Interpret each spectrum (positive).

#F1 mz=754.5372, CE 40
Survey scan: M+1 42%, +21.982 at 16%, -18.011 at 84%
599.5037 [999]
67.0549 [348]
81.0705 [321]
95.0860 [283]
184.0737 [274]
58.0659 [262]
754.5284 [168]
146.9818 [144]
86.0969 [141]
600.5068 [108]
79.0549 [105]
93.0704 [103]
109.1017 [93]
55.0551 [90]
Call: Ion C42H77NO8P+, likely [M+H]+ of C42H76NO8P; structure open. (p = 0.93). RT 11.2 min.
Peak assignments: 55.0551: C4H7+; 58.0659: C3H8N+; 67.0549: C5H7+; 79.0549: C6H7+; 81.0705: C6H9+; 86.0969: C5H12N+; 93.0704: C7H9+; 95.0860: C7H11+; 109.1017: C8H13+; 184.0737: C5H15NO4P+; 599.5037: C39H67O4+
Candidates for C42H76NO8P [M+H]+, with the chance of each: CCCCCC=CCC=CCCCCCCCC(=O)OCC(COP(=O)(O)OCCNC)OC(=O)CCCCCCCC=CCC=CCCCCC (0.46); CCC=CCC=CCC=CCC=CCCCCCCC(=O)OCC(COP(=O)(O)OCCNC)OC(=O)CCCCCCCCCCCCCCC (0.04); CCC=CCC=CCC=CCC=CCCCCCCC(=O)OC(COC(=O)CCCCCCCCCCCCCCC)COP(=O)(O)OCCNC (0.04); other (0.46)

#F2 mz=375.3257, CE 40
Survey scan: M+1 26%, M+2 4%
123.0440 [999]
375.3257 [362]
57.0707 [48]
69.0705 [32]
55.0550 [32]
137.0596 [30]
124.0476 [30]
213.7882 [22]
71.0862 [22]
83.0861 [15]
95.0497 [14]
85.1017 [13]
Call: Composition C25H43O2+; not identified further. (p = 0.99). RT 11.2 min.
Peak assignments: 57.0707: C4H9+; 123.0440: C7H7O2+; 375.3257: precursor
Candidates for C25H42O2 [M+H]+, with the chance of each: 2-nonadec-1-enylbenzene-1,3-diol, CCCCCCCCCCCCCCCCCC=Cc1c(O)cccc1O (0.13); 2-nonadecylcyclohexa-2,5-diene-1,4-dione, CCCCCCCCCCCCCCCCCCCC1=CC(=O)C=CC1=O (0.03); other (0.84)

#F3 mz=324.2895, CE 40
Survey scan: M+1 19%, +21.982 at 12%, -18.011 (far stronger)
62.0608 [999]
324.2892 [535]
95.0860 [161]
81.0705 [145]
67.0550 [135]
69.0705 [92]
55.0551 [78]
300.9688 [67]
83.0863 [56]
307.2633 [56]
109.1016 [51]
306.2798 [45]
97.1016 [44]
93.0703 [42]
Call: [M+H]+ of NAE 18:2, C20H37NO2. (p = 0.98). RT 11.2 min.
Peak assignments: 55.0551: C4H7+; 62.0608: C2H8NO+; 67.0550: C5H7+; 69.0705: C5H9+; 81.0705: C6H9+; 83.0863: C6H11+; 93.0703: C7H9+; 95.0860: C7H11+; 97.1016: C7H13+; 109.1016: C8H13+; 306.2798: C20H36NO+ loss of H2O; 307.2633: C20H35O2+ loss of NH3; 324.2892: precursor

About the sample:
Organism or sample type: Triticum aestivum
Instrument: Thermo Q Exactive HF-X Orbitrap
Sample: extract: 80% methanol; method: positive polarity, C18; material: grain; strain: Zhengmai 7698; cultivar: ZM7698; sample source: wheat grains
Project: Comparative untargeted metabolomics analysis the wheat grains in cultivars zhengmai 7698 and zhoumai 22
